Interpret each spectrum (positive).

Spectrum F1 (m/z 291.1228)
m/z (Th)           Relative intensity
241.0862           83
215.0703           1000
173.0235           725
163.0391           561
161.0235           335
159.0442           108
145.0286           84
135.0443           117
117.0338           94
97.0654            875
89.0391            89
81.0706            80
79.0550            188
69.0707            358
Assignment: The ion is C16H19O5+. Confidence 0.97. Energy setting: 27.5.
Assigned peaks: 69.0707 C5H9+; 79.0550 C6H7+; 81.0706 C6H9+; 89.0391 C7H5+; 97.0654 C6H9O+; 117.0338 C8H5O+; 135.0443 C8H7O2+; 145.0286 C9H5O2+; 159.0442 C10H7O2+; 161.0235 C9H5O3+; 163.0391 C9H7O3+; 215.0703 C13H11O3+; 241.0862 C15H13O3+

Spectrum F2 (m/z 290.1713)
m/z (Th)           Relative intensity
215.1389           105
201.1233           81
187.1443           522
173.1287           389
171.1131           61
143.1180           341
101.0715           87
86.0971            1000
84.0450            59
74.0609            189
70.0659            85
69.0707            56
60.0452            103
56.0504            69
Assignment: C12H24N3O5+; most likely C12H23N3O5 as [M+H]+. No structure assigned. Confidence 0.97. Energy setting: 27.5.
Chance of each structure for C12H23N3O5 [M+H]+: Leu-Ser-Ala, CC(C)CC(N)C(=O)NC(CO)C(=O)NC(C)C(=O)O 0.16; Ile-Ser-Ala, CCC(C)C(N)C(=O)NC(CO)C(=O)NC(C)C(=O)O 0.05; other 0.79
Assigned peaks: 56.0504 C3H6N+; 60.0452 C2H6NO+; 69.0707 C5H9+; 70.0659 C4H8N+; 74.0609 C3H8NO+; 84.0450 C4H6NO+; 86.0971 C5H12N+; 101.0715 C4H9N2O+; 143.1180 C7H15N2O+; 171.1131 C8H15N2O2+; 173.1287 C8H17N2O2+; 187.1443 C9H19N2O2+; 201.1233 C9H17N2O3+; 215.1389 C10H19N2O3+

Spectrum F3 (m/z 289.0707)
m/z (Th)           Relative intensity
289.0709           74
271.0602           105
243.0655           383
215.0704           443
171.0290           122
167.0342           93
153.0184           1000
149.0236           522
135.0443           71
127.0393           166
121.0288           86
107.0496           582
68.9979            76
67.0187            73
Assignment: [M+H]+ of Dihydrokaempferol (C15H12O6); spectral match. O=C1c2c(O)cc(O)cc2OC(c2ccc(O)cc2)C1O. Belongs to Flavonoids. Energy setting: 27.5.
Assigned peaks: 68.9979 C3HO2+; 107.0496 C7H7O+; 121.0288 C7H5O2+; 127.0393 C6H7O3+; 135.0443 C8H7O2+; 149.0236 C8H5O3+; 153.0184 C7H5O4+; 167.0342 C8H7O4+; 215.0704 C13H11O3+; 243.0655 C14H11O4+; 271.0602 C15H11O5+; 289.0709 C15H13O6+ precursor

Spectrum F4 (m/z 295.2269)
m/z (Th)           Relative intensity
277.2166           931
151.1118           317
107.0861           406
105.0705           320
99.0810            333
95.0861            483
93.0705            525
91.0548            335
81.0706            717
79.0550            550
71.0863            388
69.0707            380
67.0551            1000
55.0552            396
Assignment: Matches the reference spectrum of FA 18:3;O: C18H30O3, ion [M+H]+. Class: fatty acid. Energy setting: 27.5.
Assigned peaks: 55.0552 C4H7+; 67.0551 C5H7+; 69.0707 C5H9+; 71.0863 C5H11+; 79.0550 C6H7+; 81.0706 C6H9+; 91.0548 C7H7+; 93.0705 C7H9+; 95.0861 C7H11+; 99.0810 C6H11O+; 105.0705 C8H9+; 107.0861 C8H11+; 151.1118 C10H15O+; 277.2166 C18H29O2+

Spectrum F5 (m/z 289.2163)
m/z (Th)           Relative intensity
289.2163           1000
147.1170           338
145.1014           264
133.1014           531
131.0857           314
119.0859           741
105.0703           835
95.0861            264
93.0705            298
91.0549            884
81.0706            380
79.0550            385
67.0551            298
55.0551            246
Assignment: The ion is C19H29O2+. Confidence 1.00. Energy setting: 27.5.
Assigned peaks: 55.0551 C4H7+; 67.0551 C5H7+; 79.0550 C6H7+; 81.0706 C6H9+; 91.0549 C7H7+; 93.0705 C7H9+; 95.0861 C7H11+; 105.0703 C8H9+; 119.0859 C9H11+; 131.0857 C10H11+; 133.1014 C10H13+; 145.1014 C11H13+; 147.1170 C11H15+; 289.2163 C19H29O2+ precursor

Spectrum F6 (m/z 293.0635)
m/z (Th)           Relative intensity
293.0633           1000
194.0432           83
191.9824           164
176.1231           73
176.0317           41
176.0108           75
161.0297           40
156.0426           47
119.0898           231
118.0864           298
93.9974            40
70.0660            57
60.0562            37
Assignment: Unknown. Energy setting: 27.5.

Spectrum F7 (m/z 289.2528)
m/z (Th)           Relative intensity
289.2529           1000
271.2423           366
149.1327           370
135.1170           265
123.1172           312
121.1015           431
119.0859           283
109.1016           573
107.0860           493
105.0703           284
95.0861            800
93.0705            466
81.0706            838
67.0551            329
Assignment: The ion is C20H33O+. Confidence 1.00. Energy setting: 27.5.
Assigned peaks: 67.0551 C5H7+; 81.0706 C6H9+; 93.0705 C7H9+; 95.0861 C7H11+; 105.0703 C8H9+; 107.0860 C8H11+; 109.1016 C8H13+; 119.0859 C9H11+; 121.1015 C9H13+; 123.1172 C9H15+; 135.1170 C10H15+; 149.1327 C11H17+; 271.2423 C20H31+; 289.2529 C20H33O+ precursor

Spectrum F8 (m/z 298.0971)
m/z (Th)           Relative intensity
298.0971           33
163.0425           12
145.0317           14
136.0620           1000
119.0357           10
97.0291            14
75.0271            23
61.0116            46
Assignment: [M+H]+, C11H15N5O3S, CSCC1OC(n2cnc3c(N)ncnc32)C(O)C1O, 5'-methylthioadenosine [level 2]. Class: Nucleosides, nucleotides, and analogues / 5-deoxyribonucleosides. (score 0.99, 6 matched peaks). Energy setting: 27.5.
Assigned peaks: 61.0116 C2H5S+; 75.0271 C3H7S+; 97.0291 C5H5O2+; 119.0357 C5H3N4+; 136.0620 C5H6N5+ protonated adenine; 145.0317 C6H9O2S+; 163.0425 C6H11O3S+ (*C1OC(CSC)C(O)C1O); 298.0971 C11H16N5O3S+ precursor

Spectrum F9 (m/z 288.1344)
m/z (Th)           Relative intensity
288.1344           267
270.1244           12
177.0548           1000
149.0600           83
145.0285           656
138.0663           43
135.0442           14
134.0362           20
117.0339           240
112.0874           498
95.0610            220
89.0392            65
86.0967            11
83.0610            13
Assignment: The ion is C15H18N3O3+. Confidence 0.99. Energy setting: 27.5.
Assigned peaks: 89.0392 C7H5+; 95.0610 C5H7N2+; 112.0874 C5H10N3+; 117.0339 C8H5O+; 138.0663 C6H8N3O+; 145.0285 C9H5O2+; 149.0600 C9H9O2+; 177.0548 C10H9O3+; 288.1344 C15H18N3O3+ precursor

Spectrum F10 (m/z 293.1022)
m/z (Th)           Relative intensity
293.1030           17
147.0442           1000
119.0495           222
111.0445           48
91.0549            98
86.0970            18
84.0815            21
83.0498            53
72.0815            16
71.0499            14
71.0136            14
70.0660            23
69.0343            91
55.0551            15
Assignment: The ion is C15H17O6+. Likely class: Cinnamic acids and derivatives. Confidence 0.99. Energy setting: 27.5.
Assigned peaks: 69.0343 C4H5O+; 83.0498 C5H7O+; 91.0549 C7H7+; 111.0445 C6H7O2+; 119.0495 C8H7O+; 147.0442 C9H7O2+; 293.1030 C15H17O6+ precursor

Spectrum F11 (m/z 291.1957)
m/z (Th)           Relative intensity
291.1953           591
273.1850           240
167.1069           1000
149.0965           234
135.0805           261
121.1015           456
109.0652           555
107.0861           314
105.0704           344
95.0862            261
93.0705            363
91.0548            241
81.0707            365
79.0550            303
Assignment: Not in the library, but it fragments like FA 18:4;O offset by -2.0157 = -H2. So [M+H]+ of C18H26O3. The scaffold is a hypothesis. Energy setting: 27.5.
Assigned peaks: 79.0550 C6H7+; 81.0707 C6H9+; 91.0548 C7H7+; 93.0705 C7H9+; 95.0862 C7H11+; 105.0704 C8H9+; 107.0861 C8H11+; 109.0652 C7H9O+; 121.1015 C9H13+; 135.0805 C9H11O+; 149.0965 C10H13O+; 167.1069 C10H15O2+; 273.1850 C18H25O2+; 291.1953 C18H27O3+ precursor

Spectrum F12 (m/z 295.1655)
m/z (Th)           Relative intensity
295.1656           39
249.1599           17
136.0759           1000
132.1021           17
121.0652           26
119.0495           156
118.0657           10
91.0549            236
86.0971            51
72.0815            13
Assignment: H-Tyr-Leu-OH, CC(C)CC(NC(=O)C(N)Cc1ccc(O)cc1)C(=O)O or a close isomer (C15H22N2O4, [M+H]+). Likely class: Carboxylic acids and derivatives. Confidence 0.95. Energy setting: 27.5.
Chance of each structure for C15H22N2O4 [M+H]+: H-Tyr-Leu-OH, CC(C)CC(NC(=O)C(N)Cc1ccc(O)cc1)C(=O)O 0.40; H-Tyr-Ile-OH, CCC(C)C(NC(=O)C(N)Cc1ccc(O)cc1)C(=O)O 0.09; other 0.51
Assigned peaks: 86.0971 C5H12N+; 91.0549 C7H7+; 119.0495 C8H7O+; 136.0759 C8H10NO+; 295.1656 C15H23N2O4+ precursor

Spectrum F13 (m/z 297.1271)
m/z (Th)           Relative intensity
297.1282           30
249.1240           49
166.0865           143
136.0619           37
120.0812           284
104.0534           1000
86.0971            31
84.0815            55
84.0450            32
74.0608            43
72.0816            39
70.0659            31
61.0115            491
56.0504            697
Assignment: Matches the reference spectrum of H-Met-Phe-OH. Formula C14H20N2O3S, ion [M+H]+, structure CSCCC(N)C(=O)NC(Cc1ccccc1)C(=O)O. Compound class: Organic acids and derivatives > Carboxylic acids and derivatives. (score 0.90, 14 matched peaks). Energy setting: 27.5.
Assigned peaks: 56.0504 C3H6N+; 61.0115 C2H5S+; 70.0659 C4H8N+; 72.0816 C4H10N+; 74.0608 C3H8NO+; 84.0450 C4H6NO+; 84.0815 C5H10N+; 86.0971 C5H12N+; 104.0534 C4H10NS+ (*C(N)CCSC); 120.0812 C8H10N+ phenylalanine immonium; 166.0865 C9H12NO2+ (*NC(Cc1ccccc1)C(=O)O); 249.1240 C13H17N2O3+; 297.1282 C14H21N2O3S+ precursor

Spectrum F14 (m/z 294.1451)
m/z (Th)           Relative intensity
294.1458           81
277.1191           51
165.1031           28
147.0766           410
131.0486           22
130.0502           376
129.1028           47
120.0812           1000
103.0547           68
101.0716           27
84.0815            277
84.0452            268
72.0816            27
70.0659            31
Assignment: C14H19N3O4, [M+H]+: Phe-Gln or an isomer (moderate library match). NC(=O)CCC(NC(=O)C(N)Cc1ccccc1)C(=O)O. Class: Organic acids and derivatives > Carboxylic acids and derivatives. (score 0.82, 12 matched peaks). Energy setting: 27.5.
Assigned peaks: 84.0452 C4H6NO+; 84.0815 C5H10N+; 101.0716 C4H9N2O+; 120.0812 C8H10N+; 129.1028 C6H13N2O+; 130.0502 C5H8NO3+; 147.0766 C5H11N2O3+; 165.1031 C9H13N2O+; 277.1191 C14H17N2O4+; 294.1458 C14H20N3O4+ precursor

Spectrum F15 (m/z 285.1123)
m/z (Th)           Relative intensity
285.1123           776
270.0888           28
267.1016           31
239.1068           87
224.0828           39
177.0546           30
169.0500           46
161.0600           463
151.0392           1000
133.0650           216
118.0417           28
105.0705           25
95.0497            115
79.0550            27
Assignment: C17H17O4+; most likely C17H16O4 as [M+H]+. No structure assigned. Confidence 0.94. Energy setting: 27.5.
Chance of each structure for C17H16O4 [M+H]+: Isoliquiritigenin 4,4'-dimethyl ether, COc1ccc(C=CC(=O)c2ccc(OC)cc2O)cc1 0.07; COc1ccc(C2CC(=O)c3ccc(OC)cc3O2)cc1 0.04; other 0.89
Assigned peaks: 95.0497 C6H7O+; 133.0650 C9H9O+; 151.0392 C8H7O3+; 161.0600 C10H9O2+; 169.0500 C8H9O4+; 239.1068 C16H15O2+; 285.1123 C17H17O4+ precursor

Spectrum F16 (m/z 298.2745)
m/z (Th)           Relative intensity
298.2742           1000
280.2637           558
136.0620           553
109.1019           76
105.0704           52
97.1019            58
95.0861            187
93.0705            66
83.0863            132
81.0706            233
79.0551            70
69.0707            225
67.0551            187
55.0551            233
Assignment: The ion is C18H36NO2+. Confidence 0.99. Energy setting: 27.5.
Chance of each structure for C18H35NO2 [M+H]+: 18-aminooctadec-9-enoic acid, NCCCCCCCCC=CCCCCCCCC(=O)O 0.31; other 0.69
Assigned peaks: 55.0551 C4H7+; 67.0551 C5H7+; 69.0707 C5H9+; 79.0551 C6H7+; 81.0706 C6H9+; 83.0863 C6H11+; 93.0705 C7H9+; 95.0861 C7H11+; 97.1019 C7H13+; 105.0704 C8H9+; 109.1019 C8H13+; 280.2637 C18H34NO+; 298.2742 C18H36NO2+ precursor

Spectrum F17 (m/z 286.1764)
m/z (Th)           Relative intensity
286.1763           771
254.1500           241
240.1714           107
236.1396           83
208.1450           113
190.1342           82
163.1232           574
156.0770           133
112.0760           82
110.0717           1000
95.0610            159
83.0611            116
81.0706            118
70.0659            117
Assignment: C13H24N3O4+; most likely C13H23N3O4 as [M+H]+. No structure assigned. Likely class: Carboxylic acids and derivatives. Confidence 0.80. Energy setting: 27.5.
Assigned peaks: 70.0659 C4H8N+; 81.0706 C6H9+; 83.0611 C4H7N2+; 95.0610 C5H7N2+; 110.0717 C5H8N3+; 156.0770 C6H10N3O2+; 163.1232 C10H15N2+; 190.1342 C11H16N3+; 208.1450 C11H18N3O+; 236.1396 C12H18N3O2+; 240.1714 C12H22N3O2+; 254.1500 C12H20N3O3+; 286.1763 C13H24N3O4+ precursor

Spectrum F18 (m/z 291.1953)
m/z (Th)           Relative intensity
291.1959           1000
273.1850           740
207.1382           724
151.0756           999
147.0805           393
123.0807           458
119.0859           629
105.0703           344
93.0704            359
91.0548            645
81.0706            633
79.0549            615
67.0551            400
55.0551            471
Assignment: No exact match. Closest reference: FA 18:3;O2 ([M+H-H2O]+ 293.2111), shifted by -2.0157 (-H2). That gives C18H27O3+. The formula is firmer than the structure. Energy setting: 27.5.
Assigned peaks: 55.0551 C4H7+; 67.0551 C5H7+; 79.0549 C6H7+; 81.0706 C6H9+; 91.0548 C7H7+; 93.0704 C7H9+; 105.0703 C8H9+; 119.0859 C9H11+; 123.0807 C8H11O+; 147.0805 C10H11O+; 273.1850 C18H25O2+; 291.1959 C18H27O3+ precursor

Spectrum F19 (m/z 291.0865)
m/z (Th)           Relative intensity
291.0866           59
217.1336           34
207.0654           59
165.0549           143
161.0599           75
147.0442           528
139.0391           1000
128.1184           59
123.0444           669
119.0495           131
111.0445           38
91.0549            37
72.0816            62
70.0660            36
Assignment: Level 2: epicatechin | C15H14O6 | [M+H]+ | c12c(O)cc(O)cc1OC(c1ccc(O)c(O)c1)C(O)C2 The isomer 3`,4,4`,5,7-Pentahydroxyflavan (Oc1cc(O)c2c(c1)OC(c1ccc(O)c(O)c1)CC2O) fits about as well. Belongs to Phenylpropanoids and polyketides > Flavonoids. Energy setting: 27.5.
Assigned peaks: 91.0549 C7H7+; 111.0445 C6H7O2+; 119.0495 C8H7O+; 123.0444 C7H7O2+; 139.0391 C7H7O3+; 147.0442 C9H7O2+; 161.0599 C10H9O2+; 165.0549 C9H9O3+; 207.0654 C11H11O4+; 291.0866 C15H15O6+ precursor

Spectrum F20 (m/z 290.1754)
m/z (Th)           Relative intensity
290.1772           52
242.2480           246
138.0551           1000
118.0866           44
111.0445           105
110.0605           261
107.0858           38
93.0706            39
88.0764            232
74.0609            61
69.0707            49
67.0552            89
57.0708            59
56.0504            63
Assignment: The ion is C17H24NO3+. Confidence 1.00. Energy setting: 27.5.
Assigned peaks: 56.0504 C3H6N+; 57.0708 C4H9+; 67.0552 C5H7+; 69.0707 C5H9+; 74.0609 C3H8NO+; 88.0764 C4H10NO+; 110.0605 C6H8NO+; 111.0445 C6H7O2+; 118.0866 C5H12NO2+; 138.0551 C7H8NO2+; 290.1772 C17H24NO3+ precursor

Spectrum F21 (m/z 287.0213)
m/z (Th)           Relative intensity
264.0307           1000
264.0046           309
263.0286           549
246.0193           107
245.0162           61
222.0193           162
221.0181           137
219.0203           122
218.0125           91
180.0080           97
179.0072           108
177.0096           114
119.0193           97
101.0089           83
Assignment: No confident match or formula. Energy setting: 27.5.

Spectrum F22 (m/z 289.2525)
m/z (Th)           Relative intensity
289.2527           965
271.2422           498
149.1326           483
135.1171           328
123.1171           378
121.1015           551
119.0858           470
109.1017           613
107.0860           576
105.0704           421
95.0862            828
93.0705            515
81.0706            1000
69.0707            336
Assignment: The ion is C20H33O+. Confidence 1.00. Energy setting: 27.5.
Assigned peaks: 69.0707 C5H9+; 81.0706 C6H9+; 93.0705 C7H9+; 95.0862 C7H11+; 105.0704 C8H9+; 107.0860 C8H11+; 109.1017 C8H13+; 119.0858 C9H11+; 121.1015 C9H13+; 123.1171 C9H15+; 135.1171 C10H15+; 149.1326 C11H17+; 271.2422 C20H31+; 289.2527 C20H33O+ precursor

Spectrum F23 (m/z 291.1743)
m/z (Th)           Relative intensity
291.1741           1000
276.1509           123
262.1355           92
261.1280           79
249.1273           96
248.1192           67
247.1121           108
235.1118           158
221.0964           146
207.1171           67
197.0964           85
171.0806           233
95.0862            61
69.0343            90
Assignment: The ion is best explained as C21H23O+. Energy setting: 27.5.
Assigned peaks: 69.0343 C4H5O+; 95.0862 C7H11+; 171.0806 C12H11O+; 197.0964 C14H13O+; 207.1171 C16H15+; 221.0964 C16H13O+; 235.1118 C17H15O+; 247.1121 C18H15O+; 249.1273 C18H17O+; 261.1280 C19H17O+; 262.1355 C19H18O+•; 276.1509 C20H20O+•; 291.1741 C21H23O+ precursor

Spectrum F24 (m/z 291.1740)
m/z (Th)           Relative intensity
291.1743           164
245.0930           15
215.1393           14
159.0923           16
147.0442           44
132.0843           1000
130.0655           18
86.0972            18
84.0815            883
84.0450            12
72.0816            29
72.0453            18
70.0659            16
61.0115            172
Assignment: Level 3: related to the [M+H]+ ion of Met-Leu, CSCCC(N)C(=O)NC(CC(C)C)C(=O)O, with +C2H4 (+28.0313 Da). So [M+H]+ of C13H26N2O3S. Treat the relationship as a lead only. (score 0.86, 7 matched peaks). Energy setting: 27.5.
Assigned peaks: 61.0115 C2H5S+; 70.0659 C4H8N+; 84.0815 C5H10N+; 86.0972 C5H12N+; 132.0843 C6H14NS+; 215.1393 C10H19N2O3+; 291.1743 C13H27N2O3S+ precursor

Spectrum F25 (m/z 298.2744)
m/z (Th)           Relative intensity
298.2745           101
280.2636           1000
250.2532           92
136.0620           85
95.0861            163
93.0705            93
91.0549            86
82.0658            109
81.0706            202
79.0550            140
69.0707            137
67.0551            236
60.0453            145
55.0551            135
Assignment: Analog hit: SPB 17:1;O2 | [M+H]+ | delta +12.0000 | +C. Ion C18H36NO2+, neutral C18H35NO2. The scaffold is a hypothesis. Energy setting: 27.5.
Assigned peaks: 55.0551 C4H7+; 60.0453 C2H6NO+; 67.0551 C5H7+; 69.0707 C5H9+; 79.0550 C6H7+; 81.0706 C6H9+; 82.0658 C5H8N+; 91.0549 C7H7+; 93.0705 C7H9+; 95.0861 C7H11+; 250.2532 C17H32N+; 280.2636 C18H34NO+; 298.2745 C18H36NO2+ precursor

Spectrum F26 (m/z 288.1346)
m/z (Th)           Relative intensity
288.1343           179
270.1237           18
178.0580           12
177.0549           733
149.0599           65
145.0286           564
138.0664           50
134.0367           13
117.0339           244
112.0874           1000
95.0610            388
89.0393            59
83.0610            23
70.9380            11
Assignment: The ion is C15H18N3O3+. Confidence 0.99. Energy setting: 27.5.
Assigned peaks: 89.0393 C7H5+; 95.0610 C5H7N2+; 112.0874 C5H10N3+; 117.0339 C8H5O+; 138.0664 C6H8N3O+; 145.0286 C9H5O2+; 149.0599 C9H9O2+; 177.0549 C10H9O3+; 288.1343 C15H18N3O3+ precursor

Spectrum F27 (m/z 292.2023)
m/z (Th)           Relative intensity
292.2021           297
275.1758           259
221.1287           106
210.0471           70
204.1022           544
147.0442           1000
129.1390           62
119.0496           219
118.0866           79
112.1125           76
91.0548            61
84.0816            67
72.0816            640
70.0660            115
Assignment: C16H26N3O2+; most likely C16H25N3O2 as [M+H]+. No structure assigned. Confidence 0.97. Energy setting: 27.5.
Chance of each structure for C16H25N3O2 [M+H]+: NCCCCNCCCNC(=O)C=Cc1ccc(O)cc1 (in silico) 0.19; p-Coumaroyl spermidine, NCCCNCCCCNC(=O)C=Cc1ccc(O)cc1 0.13; other 0.68
Assigned peaks: 70.0660 C4H8N+; 72.0816 C4H10N+; 84.0816 C5H10N+; 91.0548 C7H7+; 112.1125 C7H14N+; 118.0866 C5H12NO2+; 119.0496 C8H7O+; 129.1390 C7H17N2+; 147.0442 C9H7O2+; 204.1022 C12H14NO2+; 221.1287 C12H17N2O2+; 275.1758 C16H23N2O2+; 292.2021 C16H26N3O2+ precursor

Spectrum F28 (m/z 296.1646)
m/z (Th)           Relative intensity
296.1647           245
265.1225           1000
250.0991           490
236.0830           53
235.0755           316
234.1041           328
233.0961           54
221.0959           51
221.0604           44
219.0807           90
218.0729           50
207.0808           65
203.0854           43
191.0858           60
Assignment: The ion is C19H22NO2+. Likely class: Aporphines. Confidence 1.00. Energy setting: 27.5.
Assigned peaks: 191.0858 C15H11+; 203.0854 C16H11+; 207.0808 C15H11O+; 219.0807 C16H11O+; 221.0959 C16H13O+; 233.0961 C17H13O+; 234.1041 C17H14O+•; 250.0991 C17H14O2+•; 265.1225 C18H17O2+; 296.1647 C19H22NO2+ precursor

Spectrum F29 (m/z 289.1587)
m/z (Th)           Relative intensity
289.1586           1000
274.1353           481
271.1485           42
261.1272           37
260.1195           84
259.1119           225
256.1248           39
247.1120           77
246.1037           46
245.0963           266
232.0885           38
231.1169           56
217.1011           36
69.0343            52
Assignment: The ion is C21H21O+. Confidence 0.91. Energy setting: 27.5.
Assigned peaks: 69.0343 C4H5O+; 217.1011 C17H13+; 231.1169 C18H15+; 245.0963 C18H13O+; 247.1120 C18H15O+; 259.1119 C19H15O+; 260.1195 C19H16O+•; 261.1272 C19H17O+; 271.1485 C21H19+; 274.1353 C20H18O+•; 289.1586 C21H21O+ precursor

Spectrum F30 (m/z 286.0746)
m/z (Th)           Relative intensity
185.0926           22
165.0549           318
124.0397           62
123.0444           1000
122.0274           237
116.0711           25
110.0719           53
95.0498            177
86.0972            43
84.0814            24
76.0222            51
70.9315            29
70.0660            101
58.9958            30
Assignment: C12H16NO5S+; most likely C12H15NO5S as [M+H]+. No structure assigned. Likely class: Carboxylic acids and derivatives. Confidence 0.97. Energy setting: 27.5.
Chance of each structure for C12H15NO5S [M+H]+: O=C(O)C(CS)NC(Cc1ccc(O)cc1)C(=O)O 0.13; NC(CSC(CC(=O)O)c1ccc(O)cc1)C(=O)O (in silico) 0.13; other 0.74
Assigned peaks: 70.0660 C4H8N+; 76.0222 C2H6NS+; 86.0972 C5H12N+; 95.0498 C6H7O+; 122.0274 C3H8NO2S+; 123.0444 C7H7O2+; 124.0397 C6H6NO2+; 165.0549 C9H9O3+

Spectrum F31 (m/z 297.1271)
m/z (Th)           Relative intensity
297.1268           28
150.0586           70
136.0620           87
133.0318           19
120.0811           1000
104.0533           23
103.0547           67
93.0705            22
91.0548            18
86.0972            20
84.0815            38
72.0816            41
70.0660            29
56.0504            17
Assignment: Tentative: H-Phe-Met-OH (C14H20N2O3S, [M+H]+), CSCCC(NC(=O)C(N)Cc1ccccc1)C(=O)O, or a close isomer. Compound class: Carboxylic acids and derivatives. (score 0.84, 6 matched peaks). Energy setting: 27.5.
Assigned peaks: 56.0504 C3H6N+; 70.0660 C4H8N+; 72.0816 C4H10N+; 84.0815 C5H10N+; 86.0972 C5H12N+; 103.0547 C8H7+; 104.0533 C4H10NS+; 120.0811 C8H10N+; 133.0318 C5H9O2S+; 150.0586 C5H12NO2S+; 297.1268 C14H21N2O3S+ precursor

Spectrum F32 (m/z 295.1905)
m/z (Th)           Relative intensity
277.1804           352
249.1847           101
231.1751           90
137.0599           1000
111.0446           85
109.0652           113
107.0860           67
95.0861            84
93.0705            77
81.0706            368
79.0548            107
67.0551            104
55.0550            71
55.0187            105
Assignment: C17H27O4+; most likely C17H26O4 as [M+H]+. No structure assigned. Confidence 0.89. Energy setting: 27.5.
Assigned peaks: 55.0187 C3H3O+; 55.0550 C4H7+; 67.0551 C5H7+; 79.0548 C6H7+; 81.0706 C6H9+; 93.0705 C7H9+; 95.0861 C7H11+; 107.0860 C8H11+; 109.0652 C7H9O+; 111.0446 C6H7O2+; 137.0599 C8H9O2+; 231.1751 C16H23O+; 249.1847 C16H25O2+; 277.1804 C17H25O3+

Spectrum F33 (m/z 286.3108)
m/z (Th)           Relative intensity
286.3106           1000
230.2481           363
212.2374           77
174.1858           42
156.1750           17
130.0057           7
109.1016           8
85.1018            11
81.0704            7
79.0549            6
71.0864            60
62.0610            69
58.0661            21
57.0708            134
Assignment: C18H40NO+; most likely C18H39NO as [M+H]+. No structure assigned. Likely class: Organonitrogen compounds. Confidence 0.91. Energy setting: 27.5.
Assigned peaks: 57.0708 C4H9+; 58.0661 C3H8N+; 62.0610 C2H8NO+; 71.0864 C5H11+; 156.1750 C10H22N+; 174.1858 C10H24NO+; 212.2374 C14H30N+; 230.2481 C14H32NO+; 286.3106 C18H40NO+ precursor

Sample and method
Study organism: Lycium chinense
Acquired on: Q Exactive
Data set: Reference metabolome of Lycium chinense, several tissues, redundant spectra removed
